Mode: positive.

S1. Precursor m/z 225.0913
major, over 25%: m/z 225.0923 [C15H13O2+ (precursor)]; 197.0961 [C14H13O+ (CO lost)]; 182.0726 [C13H10O+•]; 179.0857 [C14H11+ (CH2O2 lost)]; 169.1012 [C13H13+ (C2O2 lost)]; 154.0777 [C12H10+•]
moderate, 5 to 25%: m/z 207.1379; 180.1020; 178.0779 [C14H10+•]; 141.0699 [C11H9+ (C4H4O2 lost)]
-> Ion formula C15H13O2+; adduct and structure open. Observed at 2.7 min.

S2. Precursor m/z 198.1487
major, over 25%: m/z 198.1489 [C11H20NO2+ (precursor)]; 100.1121 [C6H14N+ (C5H6O2 lost)]; 99.0441 [C5H7O2+ (C6H13N lost)]
moderate, 5 to 25%: m/z 91.0543 [C7H7+ (C4H13NO2 lost)]; 83.0857 [C6H11+ (C5H9NO2 lost)]
minor, up to 5%: m/z 180.1384; 144.9660; 138.0998; 126.9555; 116.0706 [C5H10NO2+ (C6H10 lost)]
-> C11H20NO2+; most likely C11H19NO2 as [M+H]+. No structure assigned. Observed at 2.7 min.
Chance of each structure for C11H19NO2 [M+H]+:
N-cyclohexyl-4-oxopentanamide, CC(=O)CCC(=O)NC1CCCCC1: 36%
none of these: 64%

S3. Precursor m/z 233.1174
major, over 25%: m/z 215.1069 [C14H15O2+ (H2O lost)]; 105.0336 [C7H5O+ (C7H12O2 lost)]; 95.0492 [C6H7O+ (C8H10O2 lost)]
moderate, 5 to 25%: m/z 233.1148 [C14H17O3+ (precursor)]; 197.0961 [C14H13O+ (2 H2O lost)]; 169.1017 [C13H13+ (CH2O2 + H2O lost)]; 133.0649 [C9H9O+ (C5H8O2 lost)]; 113.0598 [C6H9O2+ (C8H8O lost)]
minor, up to 5%: m/z 171.0804 [C12H11O+ (C2H6O2 lost)]; 155.0860 [C12H11+ (C2H6O3 lost)]
-> Ion formula C14H17O3+; adduct and structure open. Observed at 2.7 min.

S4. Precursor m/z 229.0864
major, over 25%: m/z 229.0837 [C14H13O3+ (precursor)]; 211.1150; 211.0756 [C14H11O2+ (H2O lost)]
moderate, 5 to 25%: m/z 183.0807 [C13H11O+ (CH2O2 lost)]; 165.0702 [C13H9+ (CH2O2 + H2O lost)]; 119.0856; 107.0856; 93.0699 [C7H9+ (C7H4O3 lost)]; 81.0701 [C6H9+ (C8H4O3 lost)]; 79.0545 [C6H7+ (C8H6O3 lost)]
-> C14H13O3+; most likely C14H12O3 as [M+H]+. No structure assigned. Observed at 2.7 min.
Chance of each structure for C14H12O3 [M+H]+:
Resveratrol, Oc1ccc(C=Cc2cc(O)cc(O)c2)cc1: 45%
none of these: 55%

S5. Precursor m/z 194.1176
major, over 25%: m/z 194.1176 [C11H16NO2+ (precursor)]; 135.0441 [C8H7O2+ (C3H9N lost)]
minor, up to 5%: m/z 176.1077; 149.0963 [C10H13O+ (CH3NO lost)]; 121.1011 [C9H13+ (C2H3NO2 lost)]; 112.0758; 107.0855 [C8H11+ (C3H5NO2 lost)]; 107.0492 [C7H7O+ (C4H9NO lost)]; 83.0857 [C6H11+ (C5H5NO2 lost)]; 79.0545
-> Ion formula C11H16NO2+; adduct and structure open. Observed at 2.8 min.
Chance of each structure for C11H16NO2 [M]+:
(4-carboxyphenyl)methyl-trimethylazanium, C[N+](C)(C)Cc1ccc(C(=O)O)cc1: 27%
none of these: 73%

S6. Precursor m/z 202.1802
major, over 25%: m/z 202.1802 [C11H24NO2+ (precursor)]; 184.1697 [C11H22NO+ (H2O lost)]
moderate, 5 to 25%: m/z 128.1070; 114.0915; 102.0914
minor, up to 5%: m/z 167.1069; 142.1227; 139.1116; 121.1013 [C9H13+ (C2H11NO2 lost)]; 97.1012 [C7H13+ (C4H11NO2 lost)]
-> Ion formula C11H24NO2+; adduct and structure open. Observed at 2.9 min.

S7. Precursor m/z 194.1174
major, over 25%: m/z 194.1175 [C11H16NO2+ (precursor)]; 135.0440 [C8H7O2+ (C3H9N lost)]; 112.0393 [C5H6NO2+ (C6H10 lost)]
minor, up to 5%: m/z 153.0200; 149.0963; 107.0854; 107.0489 [C7H7O+ (C4H9NO lost)]; 83.0857 [C6H11+ (C5H5NO2 lost)]
-> C11H16NO2+; most likely C11H15NO2 as [M+H]+. No structure assigned. Observed at 2.9 min.
Chance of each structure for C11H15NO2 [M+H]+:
N-cyclohexylfuran-2-carboxamide, O=C(NC1CCCCC1)c1ccco1: 14%
3-(cyclohexylmethyl)pyrrole-2,5-dione, O=C1C=C(CC2CCCCC2)C(=O)N1: 6%
1-cyclohexyl-3-methylpyrrole-2,5-dione, CC1=CC(=O)N(C2CCCCC2)C1=O: 5%
1-cyclohexyl-3-azabicyclo[3.1.0]hexane-2,4-dione, O=C1NC(=O)C2(C3CCCCC3)CC12: 3%
none of these: 72%

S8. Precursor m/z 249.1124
major, over 25%: m/z 213.0911 [C14H13O2+ (2 H2O lost)]; 203.1067 [C13H15O2+ (CH2O2 lost)]; 185.0962 [C13H13O+ (CH2O2 + H2O lost)]; 133.0648 [C9H9O+ (C5H8O3 lost)]; 111.0441 [C6H7O2+ (C8H10O2 lost)]
moderate, 5 to 25%: m/z 231.1017 [C14H15O3+ (H2O lost)]; 189.0911 [C12H13O2+ (C2H4O2 lost)]; 121.0648 [C8H9O+ (C6H8O3 lost)]; 105.0336 [C7H5O+ (C7H12O3 lost)]; 83.0493 [C5H7O+ (C9H10O3 lost)]
-> Ion formula C14H17O4+; adduct and structure open. Observed at 3.0 min.

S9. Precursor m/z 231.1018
major, over 25%: m/z 231.1016 [C14H15O3+ (precursor)]; 214.0945; 213.0914 [C14H13O2+ (H2O lost)]; 203.1066 [C13H15O2+ (CO lost)]; 133.0648 [C9H9O+ (C5H6O2 lost)]; 111.0441 [C6H7O2+ (C8H8O lost)]; 105.0336 [C7H5O+ (C7H10O2 lost)]
moderate, 5 to 25%: m/z 189.0912 [C12H13O2+ (C2H2O lost)]; 185.0959 [C13H13O+ (CH2O2 lost)]; 109.0648 [C7H9O+ (C7H6O2 lost)]
-> Ion formula C14H15O3+; adduct and structure open. Observed at 3.0 min.

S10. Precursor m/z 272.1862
major, over 25%: m/z 237.1489 [C14H21O3+ (H2O + NH3 lost)]; 219.1380 [C14H19O2+ (2 H2O + NH3 lost)]; 201.1277 [C14H17O+ (H9NO3 lost)]; 183.1171 [C14H15+ (H11NO4 lost)]; 159.1171 [C12H15+ (C2H11NO4 lost)]; 151.0753; 123.0804; 107.0855 [C8H11+ (C6H15NO4 lost)]; 97.0649 [C6H9O+ (C8H17NO3 lost)]; 95.0855 [C7H11+ (C7H15NO4 lost)]
-> Ion formula probably C14H26NO4+. Observed at 3.0 min.

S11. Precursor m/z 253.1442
major, over 25%: m/z 253.1427 [C14H21O4+ (precursor)]; 235.1321 [C14H19O3+ (H2O lost)]; 123.0805; 113.0597 [C6H9O2+ (C8H12O2 lost)]
moderate, 5 to 25%: m/z 217.1225 [C14H17O2+ (2 H2O lost)]; 189.1273 [C13H17O+ (CH2O2 + H2O lost)]; 157.1013 [C12H13+ (C2H8O4 lost)]; 133.1010 [C10H13+ (C4H8O4 lost)]; 125.0597 [C7H9O2+ (C7H12O2 lost)]; 119.0857 [C9H11+ (C5H10O4 lost)]
-> C14H21O4+; most likely C14H20O4 as [M+H]+. No structure assigned. Observed at 3.1 min.

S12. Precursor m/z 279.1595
major, over 25%: m/z 279.1566 [C16H23O4+ (precursor)]; 261.0898; 147.0806 [C10H11O+ (C6H12O3 lost)]; 107.0493 [C7H7O+ (C9H16O3 lost)]
moderate, 5 to 25%: m/z 243.0803; 233.0964; 215.0857; 149.0234 [C8H5O3+ (C8H18O lost)]; 119.0854 [C9H11+ (C7H12O4 lost)]; 115.0544 [C9H7+ (C7H16O4 lost)]
-> Ion formula C16H23O4+; adduct and structure open. Observed at 3.1 min.

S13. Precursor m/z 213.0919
major, over 25%: m/z 213.0913 [C14H13O2+ (precursor)]; 119.0492 [C8H7O+ (C6H6O lost)]
moderate, 5 to 25%: m/z 195.1386; 195.0812 [C14H11O+ (H2O lost)]; 185.0961 [C13H13O+ (CO lost)]; 167.0857 [C13H11+ (CH2O2 lost)]; 149.0966; 135.1167; 97.0650 [C6H9O+ (C8H4O lost)]; 91.0542 [C7H7+ (C7H6O2 lost)]
-> Ion formula C14H13O2+; adduct and structure open. Observed at 3.1 min.

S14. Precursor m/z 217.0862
major, over 25%: m/z 189.0911 [C12H13O2+ (CO lost)]
moderate, 5 to 25%: m/z 217.0861 [C13H13O3+ (precursor)]; 199.0753 [C13H11O2+ (H2O lost)]; 171.0805 [C12H11O+ (CH2O2 lost)]; 143.0857 [C11H11+ (C2H2O3 lost)]; 129.0700 [C10H9+ (C3H4O3 lost)]; 111.0441 [C6H7O2+ (C7H6O lost)]; 105.0336 [C7H5O+ (C6H8O2 lost)]
minor, up to 5%: m/z 157.0651 [C11H9O+ (C2H4O2 lost)]; 91.0543
-> Ion formula C13H13O3+; adduct and structure open. Observed at 3.1 min.

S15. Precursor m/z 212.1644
major, over 25%: m/z 113.0598 [C6H9O2+ (C6H13N lost)]; 100.1122 [C6H14N+ (C6H8O2 lost)]
moderate, 5 to 25%: m/z 212.1643 [C12H22NO2+ (precursor)]; 95.0492 [C6H7O+ (C6H15NO lost)]; 85.0650 [C5H9O+ (C7H13NO lost)]
minor, up to 5%: m/z 85.0286; 83.0857 [C6H11+ (C6H11NO2 lost)]
-> Ion formula C12H22NO2+; adduct and structure open. Observed at 3.1 min.

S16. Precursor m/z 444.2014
major, over 25%: m/z 373.1440 [C24H21O4+ (H9NO3 lost)]; 267.1015 [C17H15O3+ (C7H15NO4 lost)]; 225.0906 [C15H13O2+]; 167.0706 [C9H11O3+]; 137.0598 [C8H9O2+]
moderate, 5 to 25%: m/z 361.1441 [C23H21O4+ (CH9NO3 lost)]; 355.1343 [C24H19O3+ (H11NO4 lost)]; 253.0855 [C16H13O3+ (C8H17NO4 lost)]; 237.0912 [C16H13O2+]; 119.0493 [C8H7O+]
-> C24H30NO7+; most likely C24H26O7 as [M+NH4]+. No structure assigned. Observed at 3.1 min.

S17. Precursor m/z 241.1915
major, over 25%: m/z 116.1071 [C6H14NO+ (C7H11NO lost)]; 107.0492 [C7H7O+ (C6H18N2O lost)]; 98.0965 [C6H12N+ (C7H13NO2 lost)]
moderate, 5 to 25%: m/z 241.1914 [C13H25N2O2+ (precursor)]; 81.0701 [C6H9+ (C7H16N2O2 lost)]
-> C13H25N2O2+; most likely C13H24N2O2 as [M+H]+. No structure assigned. Likely class: Organooxygen compounds. Observed at 3.2 min.
Chance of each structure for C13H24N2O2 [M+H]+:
1-cyclohexyl-3-(3-hydroxycyclohexyl)urea, O=C(NC1CCCCC1)NC1CCCC(O)C1 (in silico): 7%
1-cyclohexyl-3-[(2-hydroxycyclopentyl)methyl]urea, O=C(NCC1CCCC1O)NC1CCCCC1: 3%
none of these: 90%

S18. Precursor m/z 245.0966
major, over 25%: m/z 245.0963 [C18H13O+ (precursor)]; 227.0866 [C18H11+ (H2O lost)]; 217.1013 [C17H13+ (CO lost)]
moderate, 5 to 25%: m/z 202.0775 [C16H10+•]; 105.0336 [C7H5O+ (C11H8 lost)]
minor, up to 5%: m/z 231.0809 [C17H11O+ (CH2 lost)]; 228.0941 [C18H12+•]; 227.1068; 226.0775 [C18H10+•]; 215.0855 [C17H11+ (CH2O lost)]
-> C18H13O+; most likely C18H12O as [M+H]+. No structure assigned. Observed at 3.2 min.

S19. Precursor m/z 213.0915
major, over 25%: m/z 213.0911 [C14H13O2+ (precursor)]
moderate, 5 to 25%: m/z 198.0675 [C13H10O2+•]; 195.0805 [C14H11O+ (H2O lost)]; 185.0961 [C13H13O+ (CO lost)]; 167.0857 [C13H11+ (CH2O2 lost)]; 157.1013 [C12H13+ (C2O2 lost)]; 157.0652 [C11H9O+ (C3H4O lost)]; 119.0491 [C8H7O+ (C6H6O lost)]; 107.0493 [C7H7O+ (C7H6O lost)]; 95.0492 [C6H7O+ (C8H6O lost)]
-> Ion formula C14H13O2+; adduct and structure open. Observed at 3.2 min.

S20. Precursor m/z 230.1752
major, over 25%: m/z 212.1646 [C12H22NO2+ (H2O lost)]
moderate, 5 to 25%: m/z 213.0910; 184.1696 [C11H22NO+ (CH2O2 lost)]; 148.0394; 121.1012 [C9H13+ (C3H11NO3 lost)]
minor, up to 5%: m/z 230.1740 [C12H24NO3+ (precursor)]; 194.1540; 149.0961; 114.0914
-> C12H24NO3+; most likely C12H23NO3 as [M+H]+. No structure assigned. Observed at 3.2 min.
Chance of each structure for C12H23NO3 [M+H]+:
10-(dimethylamino)-10-oxodecanoic acid, CN(C)C(=O)CCCCCCCCC(=O)O (in silico): 20%
none of these: 80%

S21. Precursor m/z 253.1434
major, over 25%: m/z 253.1432 [C14H21O4+ (precursor)]; 175.1117 [C12H15O+ (C2H6O3 lost)]; 147.1169 [C11H15+ (C3H6O4 lost)]; 133.1012 [C10H13+ (C4H8O4 lost)]; 131.0855 [C10H11+ (C4H10O4 lost)]; 119.0856 [C9H11+ (C5H10O4 lost)]; 117.0699 [C9H9+ (C5H12O4 lost)]; 105.0699 [C8H9+ (C6H12O4 lost)]; 91.0543 [C7H7+ (C7H14O4 lost)]; 79.0545 [C6H7+ (C8H14O4 lost)]
-> Ion formula C14H21O4+; adduct and structure open. Observed at 3.2 min.

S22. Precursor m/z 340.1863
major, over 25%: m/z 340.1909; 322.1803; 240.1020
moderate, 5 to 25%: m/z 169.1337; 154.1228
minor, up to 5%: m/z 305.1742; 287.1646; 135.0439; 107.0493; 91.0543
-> Not annotated. Observed at 3.3 min.

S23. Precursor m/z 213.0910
major, over 25%: m/z 137.0597 [C8H9O2+ (C6H4 lost)]; 119.0492 [C8H7O+ (C6H6O lost)]; 91.0543 [C7H7+ (C7H6O2 lost)]
moderate, 5 to 25%: m/z 213.0901 [C14H13O2+ (precursor)]; 195.1379; 177.1274; 137.0961; 121.1012
minor, up to 5%: m/z 149.1325; 109.1012
-> Ion formula C14H13O2+; adduct and structure open. Observed at 3.3 min.
Chance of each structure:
stilbene-4,4'-diol, Oc1ccc(C=Cc2ccc(O)cc2)cc1 as [M+H]+: 6%
OCc1ccc(O)c(Cc2ccc(O)cc2)c1 as [M+H-H2O]+: 5%
none of these: 89%

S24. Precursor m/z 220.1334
major, over 25%: m/z 220.1334 [C13H18NO2+ (precursor)]; 138.0550 [C7H8NO2+ (C6H10 lost)]; 121.0285 [C7H5O2+ (C6H13N lost)]
moderate, 5 to 25%: m/z 95.0492 [C6H7O+ (C7H11NO lost)]; 83.0856 [C6H11+ (C7H7NO2 lost)]
minor, up to 5%: m/z 202.1224 [C13H16NO+ (H2O lost)]; 147.0805
-> C13H18NO2+; most likely C13H17NO2 as [M+H]+. No structure assigned. Observed at 3.4 min.
Chance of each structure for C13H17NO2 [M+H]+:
N-cyclohexyl-4-hydroxybenzamide, O=C(NC1CCCCC1)c1ccc(O)cc1: 10%
N-cyclohexyl-2-hydroxybenzamide, O=C(NC1CCCCC1)c1ccccc1O: 8%
none of these: 82%

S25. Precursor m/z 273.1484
major, over 25%: m/z 153.0910 [C9H13O2+ (C8H8O lost)]; 111.0805 [C7H11O+ (C10H10O2 lost)]
moderate, 5 to 25%: m/z 273.1477 [C17H21O3+ (precursor)]; 255.1388 [C17H19O2+ (H2O lost)]; 231.1381 [C15H19O2+ (C2H2O lost)]; 175.0753 [C11H11O2+ (C6H10O lost)]; 147.0805 [C10H11O+ (C7H10O2 lost)]; 133.0648 [C9H9O+ (C8H12O2 lost)]; 105.0335 [C7H5O+ (C10H16O2 lost)]; 93.0699 [C7H9+ (C10H12O3 lost)]
-> Ion formula C17H21O3+; adduct and structure open. Observed at 3.4 min.

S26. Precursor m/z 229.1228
major, over 25%: m/z 229.1190; 211.1118 [C15H15O+ (H2O lost)]; 211.0759; 169.1013 [C13H13+ (C2H4O2 lost)]; 105.0336 [C7H5O+ (C8H12O lost)]; 91.0544 [C7H7+ (C8H10O2 lost)]
moderate, 5 to 25%: m/z 183.1169 [C14H15+ (CH2O2 lost)]; 147.1169 [C11H15+ (C4H2O2 lost)]; 141.0696 [C11H9+ (C4H8O2 lost)]; 109.0650 [C7H9O+ (C8H8O lost)]
-> Ion formula C15H17O2+; adduct and structure open. Observed at 3.5 min.

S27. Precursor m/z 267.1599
major, over 25%: m/z 267.1600 [C15H23O4+ (precursor)]; 169.0862 [C9H13O3+ (C6H10O lost)]; 123.0805; 121.1012 [C9H13+ (C6H10O4 lost)]; 119.0855 [C9H11+ (C6H12O4 lost)]; 109.0650 [C7H9O+ (C8H14O3 lost)]
moderate, 5 to 25%: m/z 249.1492 [C15H21O3+ (H2O lost)]; 185.1322 [C14H17+ (CH6O4 lost)]; 133.1015 [C10H13+ (C5H10O4 lost)]; 81.0703 [C6H9+ (C9H14O4 lost)]
-> Ion formula C15H23O4+; adduct and structure open. Observed at 3.5 min.

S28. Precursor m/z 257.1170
major, over 25%: m/z 239.1069 [C16H15O2+ (H2O lost)]; 224.0835 [C15H12O2+•]
moderate, 5 to 25%: m/z 257.1166 [C16H17O3+ (precursor)]; 201.1598; 193.1008 [C15H13+ (CH2O2 + H2O lost)]; 151.0326; 135.0441 [C8H7O2+ (C8H10O lost)]; 124.0216; 107.0493 [C7H7O+ (C9H10O2 lost)]; 105.0336 [C7H5O+ (C9H12O2 lost)]
-> Ion formula probably C16H17O3+. Observed at 3.6 min.

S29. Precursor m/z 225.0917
major, over 25%: m/z 225.0913 [C15H13O2+ (precursor)]; 137.0598 [C8H9O2+ (C7H4 lost)]; 119.0493 [C8H7O+ (C7H6O lost)]; 91.0543 [C7H7+ (C8H6O2 lost)]
moderate, 5 to 25%: m/z 207.0806 [C15H11O+ (H2O lost)]; 197.0962 [C14H13O+ (CO lost)]; 182.0728 [C13H10O+•]; 179.0856 [C14H11+ (CH2O2 lost)]; 149.1326; 131.0492 [C9H7O+ (C6H6O lost)]
-> Ion formula C15H13O2+; adduct and structure open. Possibly formed in the source. Observed at 3.6 min.

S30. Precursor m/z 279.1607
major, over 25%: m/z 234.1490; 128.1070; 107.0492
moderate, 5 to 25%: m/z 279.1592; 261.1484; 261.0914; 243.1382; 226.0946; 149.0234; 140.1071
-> Unknown. Observed at 3.7 min.

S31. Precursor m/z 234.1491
major, over 25%: m/z 107.0492 [C7H7O+ (C7H13NO lost)]
moderate, 5 to 25%: m/z 140.1070 [C8H14NO+ (C6H6O lost)]; 128.1070 [C7H14NO+ (C7H6O lost)]
minor, up to 5%: m/z 234.1491 [C14H20NO2+ (precursor)]
-> Ion formula C14H20NO2+; adduct and structure open. Observed at 3.7 min.

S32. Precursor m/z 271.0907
major, over 25%: m/z 165.0483 [C8H9N2S+ (C7H6O lost)]; 107.0492 [C7H7O+ (C8H8N2S lost)]
moderate, 5 to 25%: m/z 271.0903 [C15H15N2OS+ (precursor)]; 226.1802
minor, up to 5%: m/z 254.2114; 105.0336 [C7H5O+ (C8H10N2S lost)]; 97.0650; 95.0491; 93.0700; 81.0702
-> C15H15N2OS+; most likely C15H14N2OS as [M+H]+. No structure assigned. Observed at 3.7 min.

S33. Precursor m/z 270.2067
major, over 25%: m/z 252.1960 [C15H26NO2+ (H2O lost)]; 170.1176 [C9H16NO2+ (C6H12O lost)]; 152.1071 [C9H14NO+ (C6H14O2 lost)]
moderate, 5 to 25%: m/z 270.2063 [C15H28NO3+ (precursor)]; 124.1121 [C8H14N+ (C7H14O3 lost)]; 100.1121 [C6H14N+ (C9H14O3 lost)]; 83.0857 [C6H11+ (C9H17NO3 lost)]
minor, up to 5%: m/z 125.0961; 107.0856 [C8H11+ (C7H17NO3 lost)]; 98.0965
-> C15H28NO3+; most likely C15H27NO3 as [M+H]+. No structure assigned. Observed at 3.8 min.

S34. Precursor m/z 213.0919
major, over 25%: m/z 213.0912 [C14H13O2+ (precursor)]; 119.0493 [C8H7O+ (C6H6O lost)]; 107.0492 [C7H7O+ (C7H6O lost)]
moderate, 5 to 25%: m/z 195.0805 [C14H11O+ (H2O lost)]; 185.0964 [C13H13O+ (CO lost)]; 167.0856 [C13H11+ (CH2O2 lost)]; 137.0598 [C8H9O2+ (C6H4 lost)]; 108.0526; 105.0336 [C7H5O+ (C7H8O lost)]; 91.0543 [C7H7+ (C7H6O2 lost)]
-> Ion formula C14H13O2+; adduct and structure open. Observed at 3.8 min.

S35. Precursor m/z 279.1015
major, over 25%: m/z 261.0912 [C18H13O2+ (H2O lost)]
moderate, 5 to 25%: m/z 279.1003 [C18H15O3+ (precursor)]; 243.0803 [C18H11O+ (2 H2O lost)]; 233.0963 [C17H13O+ (CH2O2 lost)]; 215.0858 [C17H11+ (CH2O2 + H2O lost)]
minor, up to 5%: m/z 244.0885; 205.1017 [C16H13+ (C2H2O3 lost)]; 149.0234; 133.0651; 91.0543
-> Ion formula C18H15O3+; adduct and structure open. Observed at 3.8 min.

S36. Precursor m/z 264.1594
major, over 25%: m/z 246.1491 [C15H20NO2+ (H2O lost)]; 218.1542 [C14H20NO+ (CH2O2 lost)]; 137.0598 [C8H9O2+ (C7H13NO lost)]; 119.0492 [C8H7O+ (C7H15NO2 lost)]
moderate, 5 to 25%: m/z 246.0995; 218.1066; 118.0653 [C8H8N+ (C7H14O3 lost)]; 105.0336 [C7H5O+ (C8H17NO2 lost)]; 98.0966 [C6H12N+ (C9H10O3 lost)]; 91.0543 [C7H7+ (C8H15NO3 lost)]
-> C15H22NO3+; most likely C15H21NO3 as [M+H]+. No structure assigned. Observed at 3.8 min.

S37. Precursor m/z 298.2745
major, over 25%: m/z 298.2743 [C18H36NO2+ (precursor)]; 95.0856 [C7H11+]; 90.0914 [C4H12NO+]
moderate, 5 to 25%: m/z 191.1794; 135.1168 [C10H15+ (C8H21NO2 lost)]; 121.1012 [C9H13+ (C9H23NO2 lost)]; 109.1012 [C8H13+ (C10H23NO2 lost)]; 107.0856 [C8H11+ (C10H25NO2 lost)]; 83.0857 [C6H11+]; 81.0701 [C6H9+]
-> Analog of FA 14:1 amide of valine; mass difference -27.9949, -CO. Ion C18H36NO2+, neutral C18H35NO2. Treat the relationship as a lead only. Observed at 3.8 min.

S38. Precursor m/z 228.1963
major, over 25%: m/z 228.1960 [C13H26NO2+ (precursor)]; 146.0601; 109.1012 [C8H13+ (C5H13NO2 lost)]; 95.0856 [C7H11+ (C6H15NO2 lost)]
moderate, 5 to 25%: m/z 175.1479 [C13H19+ (2 H2O + NH3 lost)]; 165.1636 [C12H21+ (CH5NO2 lost)]; 163.9405; 147.1171 [C11H15+ (C2H11NO2 lost)]; 83.0857 [C6H11+ (C7H15NO2 lost)]; 81.0701 [C6H9+ (C7H17NO2 lost)]
-> Ion formula C13H26NO2+; adduct and structure open. Observed at 3.8 min.

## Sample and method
Organism: Marinobacter
Mass spectrometer: Q Exactive
Preparation in this study: C18 reversed-phase UHPLC on a Thermo Q Exactive, positive polarity data-dependent MS/MS.
Treatment: iron 3 mM
Dataset: Bacterial inhibitory zone exp 20190118
MassIVE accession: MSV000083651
